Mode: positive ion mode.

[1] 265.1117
strong (>30%): 122.071 [C6H8N3+] 144.047 [C6H10NOS+]
medium (5-30%): 81.045 [C4H5N2+] 123.073 162.994 182.963 190.989 200.972 218.983
weak (<5%): 154.966 172.978
Call: The ion is C12H17N4OS+. Class: Diazines. RT 0.3 min.

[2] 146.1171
strong (>30%): 84.044 [C4H6NO+ (loss of C3H10O)] 84.080 [C5H10N+ (loss of C2H6O2)] 87.044 [C4H7O2+ (loss of C3H9N)] 146.117 [precursor]
medium (5-30%): 60.084 83.050 [C5H7O+ (loss of C2H9NO)] 85.086 86.095 [C5H12N+ (loss of C2H4O2)] 88.041 98.093 100.111 [C6H14N+ (loss of CH2O2)] 101.059 [C5H9O2+ (loss of C2H7N)] 113.029 128.107 [C7H14NO+ (loss of H2O)]
weak (<5%): 70.065 [C4H8N+ (loss of C3H8O2)] 112.023
Call: The ion is C7H16NO2+. RT 0.3 min.

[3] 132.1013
strong (>30%): 84.080 [C5H10N+ (loss of CH4O2)] 87.043 [C4H7O2+ (loss of C2H7N)]
medium (5-30%): 85.083 112.020 113.029 114.091 [C6H12NO+ (loss of H2O)]
weak (<5%): 86.097 [C5H12N+ (loss of CH2O2)]
Call: Ion C6H14NO2+, likely [M+H]+ of C6H13NO2; structure open. RT 0.3 min.
Possible structures for C6H13NO2 [M+H]+ (probability): 4-(dimethylamino)butanoic acid, CN(C)CCCC(=O)O 0.38; not listed 0.62

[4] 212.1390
strong (>30%): 125.070 [C6H9N2O+ (loss of C4H9NO)] 167.118 [C9H15N2O+ (loss of CH3NO)] 195.113 [C10H15N2O2+ (loss of NH3)]
medium (5-30%): 70.065 [C4H8N+] 98.060 [C5H8NO+] 122.096 [C8H12N+ (loss of C2H6N2O2)] 154.073 196.116
weak (<5%): 168.121
Call: The ion is C10H18N3O2+. Class: Carboxylic acids and derivatives. RT 0.3 min.
Possible structures (probability): NCCCC1NC(=O)C2CCCN2C1=O as [M+H]+ 0.21; 3,6-bis(prop-2-enyl)piperazine-2,5-dione, C=CCC1NC(=O)C(CC=C)NC1=O as [M+NH4]+ 0.06; C=CCC1NC(=O)C2CCCN2C1=O as [M+NH4]+ 0.05; O=C1C2CCCN2C(=O)C2CCCN12 as [M+NH4]+ 0.03; not listed 0.65

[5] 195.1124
strong (>30%): 98.060 [C5H8NO+ (loss of C5H7NO)] 125.070 [C6H9N2O+ (loss of C4H6O)] 167.118 [C9H15N2O+ (loss of CO)] 195.113 [precursor]
medium (5-30%): 70.065 [C4H8N+] 80.050 [C5H6N+] 84.080 [C5H10N+] 97.075 [C5H9N2+ (loss of C5H6O2)] 99.063 107.051 122.071 122.094 126.074 135.042 [C8H7O2+ (loss of C2H8N2)] 136.087 149.106 [C9H13N2+ (loss of CH2O2)] 153.061 154.072 166.134 168.117
weak (<5%): 111.086 148.086
Call: The ion is C10H15N2O2+. Class: Carboxylic acids and derivatives. RT 0.3 min.

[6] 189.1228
strong (>30%): 84.080 [C5H10N+]
medium (5-30%): 85.084 106.992 115.050 [C4H7N2O2+ (loss of C4H10O)] 125.068 129.103 [C6H13N2O+ (loss of C2H4O2)] 130.086 [C6H12NO2+ (loss of C2H5NO)] 142.085 [C7H12NO2+ (loss of CH5NO)] 144.109 146.080 [C6H12NO3+ (loss of C2H5N)] 166.001 184.010 189.122 [precursor]
weak (<5%): 70.063 [C4H8N+] 82.030 [C4H4NO+] 85.064 [C5H9O+] 98.098 121.074 126.089 128.069 [C6H10NO2+ (loss of C2H7NO)] 181.997
Call: Ion C8H17N2O3+, likely [M+H]+ of C8H16N2O3; structure open. Class: Carboxylic acids and derivatives. RT 0.3 min.
Possible structures for C8H16N2O3 [M+H]+ (probability): N-alpha-acetyllysine, CC(=O)NC(CCCCN)C(=O)O 0.42; not listed 0.58

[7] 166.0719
strong (>30%): 124.050 [C5H6N3O+ (loss of CH2N2)] 149.045 [C6H5N4O+ (loss of NH3)] 166.071 [precursor]
medium (5-30%): 77.038 91.054 94.036 95.048 96.018 [C3H2N3O+ (loss of C3H6N2)] 96.051 97.038 107.025 [C5H3N2O+ (loss of CH5N3)] 110.033 [C4H4N3O+ (loss of C2H4N2)] 119.049 121.052 [C5H5N4+ (loss of CH3NO)] 123.043 125.052 135.031 139.058 141.037 150.047
weak (<5%): 93.067 152.007
Call: Ion C6H8N5O+, likely [M+H]+ of C6H7N5O; structure open. Class: Imidazopyrimidines. RT 0.4 min.
Possible structures for C6H7N5O [M+H]+ (probability): 7-MeG, Cn1cnc2nc(N)nc(O)c21 0.34; 1-Methylguanine, Cn1c(N)nc2nc[nH]c2c1=O 0.05; not listed 0.61

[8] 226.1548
strong (>30%): 125.070 [C6H9N2O+] 154.073 209.128 [C11H17N2O2+ (loss of NH3)]
medium (5-30%): 70.065 [C4H8N+] 84.080 [C5H10N+] 126.075 153.066 [C7H9N2O2+ (loss of C4H11N)] 181.133 [C10H17N2O+ (loss of CH3NO)] 210.131 226.155 [precursor]
weak (<5%): 112.075 [C6H10NO+]
Call: Ion C11H20N3O2+, likely [M+H]+ of C11H19N3O2; structure open. Class: Carboxylic acids and derivatives. RT 0.4 min.
Possible structures for C11H19N3O2 [M+H]+ (probability): NCCCCC1NC(=O)C2CCCN2C1=O 0.30; not listed 0.70

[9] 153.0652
strong (>30%): 108.044 [C6H6NO+ (loss of CH3NO)] 110.059 [C6H8NO+ (loss of HNCO)] 153.065
medium (5-30%): 78.034 [C5H4N+ (loss of C2H5NO2)] 80.049 [C5H6N+ (loss of C2H3NO2)] 82.065 [C5H8N+ (loss of C2HNO2)] 92.049 [C6H6N+ (loss of CH3NO2)] 122.023 [C6H4NO2+ (loss of CH5N)] 126.055 135.030 136.039 [C7H6NO2+ (loss of NH3)]
weak (<5%): 67.041 79.055 82.038 95.014 95.037 96.044 109.046 110.035 112.051 135.054 [C7H7N2O+ (loss of H2O)] 151.062
Call: Formula C7H8N2O2, ion [M+H]+. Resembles N1-Methyl-2-pyridone-5-carboxamide (Cn1cc(C(=N)O)ccc1=O) but not peak for peak; possibly an isomer. Class: Organoheterocyclic compounds > Pyridines and derivatives. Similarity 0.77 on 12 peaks. RT 0.4 min.

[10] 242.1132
strong (>30%): 166.097 [C8H12N3O+ (loss of C2H4O3)] 212.102 [C9H14N3O3+ (loss of CH2O)]
medium (5-30%): 112.039 [C5H6NO2+] 140.034 [C6H6NO3+] 167.100 178.100 196.108 [C9H14N3O2+ (loss of CH2O2)] 213.105 214.117 [C9H16N3O3+ (loss of CO)] 242.114 [precursor]
Call: Ion C10H16N3O4+, likely [M+H]+ of C10H15N3O4; structure open. RT 0.5 min.

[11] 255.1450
strong (>30%): 167.118 [C9H15N2O+ (loss of C2H4N2O2)] 195.113 [C10H15N2O2+ (loss of CH4N2O)]
medium (5-30%): 70.065 [C4H8N+] 98.060 [C5H8NO+] 125.070 [C6H9N2O+] 196.116 238.118 [C11H16N3O3+ (loss of NH3)]
Call: The ion is C11H19N4O3+. RT 0.5 min.
Possible structures for C11H18N4O3 [M+H]+ (probability): NC(O)=NCCCC1NC(=O)C2CCCN2C1=O (in silico) 0.12; not listed 0.88

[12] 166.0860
strong (>30%): 103.054 [C8H7+ (loss of CH5NO2)] 120.080 [C8H10N+ phenylalanine immonium]
medium (5-30%): 77.038 91.054 [C7H7+ benzyl/tropylium] 93.069 [C7H9+ (loss of C2H3NO2)] 104.057 121.084
Call: C9H11NO2, seen as [M+H]+. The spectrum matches Phenylalanine, NC(Cc1ccccc1)C(=O)O (MSI level 2). Stereochemistry is not determined. (Carboxylic acids and derivatives). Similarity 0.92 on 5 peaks. RT 0.6 min.

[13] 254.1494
strong (>30%): 195.112 [C10H15N2O2+ (loss of C2H5NO)]
medium (5-30%): 98.059 [C5H8NO+] 125.070 [C6H9N2O+] 167.118 [C9H15N2O+ (loss of C3H5NO2)] 196.115
Call: Ion C12H20N3O3+, likely [M+H]+ of C12H19N3O3; structure open. Class: Carboxylic acids and derivatives. RT 0.8 min.
Possible structures for C12H19N3O3 [M+H]+ (probability): CC(=O)NCCCC1NC(=O)C2CCCN2C1=O (in silico) 0.22; not listed 0.78

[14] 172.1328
strong (>30%): 91.054 [C7H7+ (loss of C2H11NO2)] 93.070 [C7H9+ (loss of C2H9NO2)] 95.085 [C7H11+ (loss of C2H7NO2)] 109.100 [C8H13+ (loss of CH5NO2)] 119.085 [C9H11+ (loss of 2 H2O + NH3)] 137.096 [C9H13O+ (loss of H2O + NH3)] 154.122 [C9H16NO+ (loss of H2O)]
medium (5-30%): 67.054 [C5H7+] 81.069 [C6H9+ (loss of C3H9NO2)] 95.048 96.088 110.095 [C7H12N+ (loss of C2H6O2)] 117.068 126.127 [C8H16N+ (loss of CH2O2)] 136.111 [C9H14N+ (loss of 2 H2O)] 138.098 155.126 172.132 [precursor]
weak (<5%): 90.904 108.985
Call: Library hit: gabapentin; C9H17NO2; [M+H]+; NCC1(CC(=O)O)CCCCC1. Belongs to Organic acids and derivatives / Carboxylic acids and derivatives. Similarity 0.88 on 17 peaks. RT 1.1 min.

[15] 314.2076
strong (>30%): 110.071 [C5H8N3+] 268.201 [C14H26N3O2+ (loss of CH2O2)] 314.207 [precursor]
medium (5-30%): 95.059 [C5H7N2+] 99.079 [C6H11O+] 105.032 [C7H5O+] 111.073 123.080 149.060 [C9H9O2+] 156.078 193.101 240.181 269.200
weak (<5%): 112.087 [C5H10N3+] 192.102 253.195
Call: The ion is C15H28N3O4+. RT 1.2 min.

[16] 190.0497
strong (>30%): 116.048 [C8H6N+ (loss of C2H2O3)] 144.044 [C9H6NO+ (loss of CH2O2)] 162.055 [C9H8NO2+ (loss of CO)]
medium (5-30%): 89.038 [C7H5+] 128.048 145.047 163.057 172.038 [C10H6NO2+ (loss of H2O)] 190.051 [precursor]
Call: Putatively Kynurenic acid (C10H7NO3, [M+H]+): O=C(O)c1cc(O)c2ccccc2n1. Class: Organoheterocyclic compounds / Quinolines and derivatives. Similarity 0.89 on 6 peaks. RT 1.3 min.

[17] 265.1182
strong (>30%): 84.044 [C4H6NO+] 91.054 [C7H7+ benzyl/tropylium] 130.050 [C5H8NO3+]
medium (5-30%): 131.053 136.075 [C8H10NO+] 147.076 [C5H11N2O3+]
weak (<5%): 83.059 [C4H7N2+] 92.055 129.065 [C5H9N2O2+]
Call: Phenylacetylglutamine, C13H16N2O4, [M+H]+, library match (level 2). SMILES c1ccccc1CC(O)=NC(CCC(=N)O)C(=O)O Stereochemistry is not determined. (Organic acids and derivatives / Carboxylic acids and derivatives). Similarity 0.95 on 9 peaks. RT 1.8 min.

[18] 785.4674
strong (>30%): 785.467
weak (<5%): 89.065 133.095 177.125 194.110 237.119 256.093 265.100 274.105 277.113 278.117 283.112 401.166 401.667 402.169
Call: Not annotated. RT 4.0 min.

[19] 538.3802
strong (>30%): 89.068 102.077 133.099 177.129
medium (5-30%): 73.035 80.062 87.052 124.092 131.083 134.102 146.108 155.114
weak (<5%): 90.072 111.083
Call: No confident match or formula. RT 4.4 min.

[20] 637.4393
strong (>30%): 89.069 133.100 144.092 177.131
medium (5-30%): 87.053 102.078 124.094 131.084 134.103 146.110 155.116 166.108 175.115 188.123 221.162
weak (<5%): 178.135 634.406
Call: No confident match or formula. RT 4.5 min.

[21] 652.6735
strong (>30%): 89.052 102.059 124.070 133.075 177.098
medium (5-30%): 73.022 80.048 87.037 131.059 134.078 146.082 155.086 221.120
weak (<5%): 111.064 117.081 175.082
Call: Not annotated. RT 4.7 min.

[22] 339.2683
strong (>30%): 123.081 321.257 [C24H33+ (loss of H2O)] 339.270 [precursor]
medium (5-30%): 93.071 [C7H9+] 97.066 [C6H9O+] 105.070 [C8H9+] 107.086 [C8H11+] 109.102 [C8H13+] 111.080 [C7H11O+] 119.087 121.103 133.100 [C10H13+] 135.117 [C10H15+] 145.098 147.115 [C11H15+] 149.130 159.118 [C12H15+] 161.131 [C12H17+] 211.149 [C16H19+] 241.193 [C18H25+ (loss of C6H10O)] 279.209 [C21H27+ (loss of C3H8O)] 322.260
Call: Tentative composition C24H35O+. RT 5.3 min.

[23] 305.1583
strong (>30%): 111.006 [C5H3O3+] 129.017 [C5H5O4+] 139.002
medium (5-30%): 109.063 [C7H9O+] 135.117 [C10H15+] 137.058 [C8H9O2+] 138.093 140.004 157.012 [C6H5O5+] 180.100
weak (<5%): 68.995 [C3HO2+] 81.070 [C6H9+] 123.077 124.078 133.101 [C10H13+] 135.085 167.069 [C9H11O3+] 185.083
Call: Ion C14H25O7+, likely [M+H]+ of C14H24O7; structure open. Class: Carboxylic acids and derivatives. RT 5.3 min.
Possible structures for C14H24O7 [M+H]+ (probability): CCCCOC(=O)CC(O)(CC(=O)OCC)C(=O)OCC 0.06; 5-butoxy-3-butoxycarbonyl-3-hydroxy-5-oxopentanoic acid, CCCCOC(=O)CC(O)(CC(=O)O)C(=O)OCCCC 0.05; 1,3-Dibutyl citrate, CCCCOC(=O)CC(O)(CC(=O)OCCCC)C(=O)O 0.05; not listed 0.84

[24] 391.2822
strong (>30%): 145.100 [C11H13+] 309.256 [C23H33+ (loss of CH6O4)] 355.261 [C24H35O2+ (loss of 2 H2O)]
medium (5-30%): 107.085 [C8H11+] 109.100 [C8H13+] 119.085 [C9H11+] 121.100 [C9H13+] 133.100 [C10H13+] 147.115 [C11H15+] 149.132 [C11H17+] 159.116 [C12H15+] 161.130 185.131 [C14H17+] 199.146 [C15H19+] 201.162 [C15H21+] 213.161 [C16H21+] 215.179 [C16H23+] 227.178 [C17H23+] 245.153 [C16H21O2+] 310.259 319.241 [C24H31+ (loss of H8O4)] 337.249 [C24H33O+ (loss of 3 H2O)]
Call: [M+H]+, C24H38O4, CC(CCC(=O)O)C1CCC2C3CCC4CC(O)CCC4(C)C3CC(=O)C12C, 12-Ketolithocholic acid [level 2] A positional isomer or stereoisomer could give the same spectrum. Class: Lipids and lipid-like molecules / Steroids and steroid derivatives. RT 5.7 min.

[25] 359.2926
strong (>30%): 95.085 [C7H11+] 107.085 [C8H11+] 109.100 [C8H13+] 121.100 [C9H13+] 135.116 [C10H15+] 147.116 [C11H15+] 149.131 [C11H17+] 163.147 [C12H19+] 359.290 [precursor]
medium (5-30%): 81.069 [C6H9+] 93.068 [C7H9+] 123.115 [C9H15+] 133.100 [C10H13+] 151.111 [C10H15O+] 159.116 [C12H15+] 161.131 [C12H17+] 177.125 [C12H17O+] 177.162 [C13H21+] 181.122 [C11H17O2+] 187.147 [C14H19+] 189.162 [C14H21+] 195.137 [C12H19O2+]
Call: The ion is C24H39O2+. Class: Steroids and steroid derivatives. RT 5.7 min.

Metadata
Source: Homo sapiens
MS platform: maXis
Method: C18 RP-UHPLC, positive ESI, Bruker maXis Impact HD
Material: feces (swab extract)
Extract: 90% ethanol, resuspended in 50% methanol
Study: feeding study
Tags: human, fecal, swab wash test
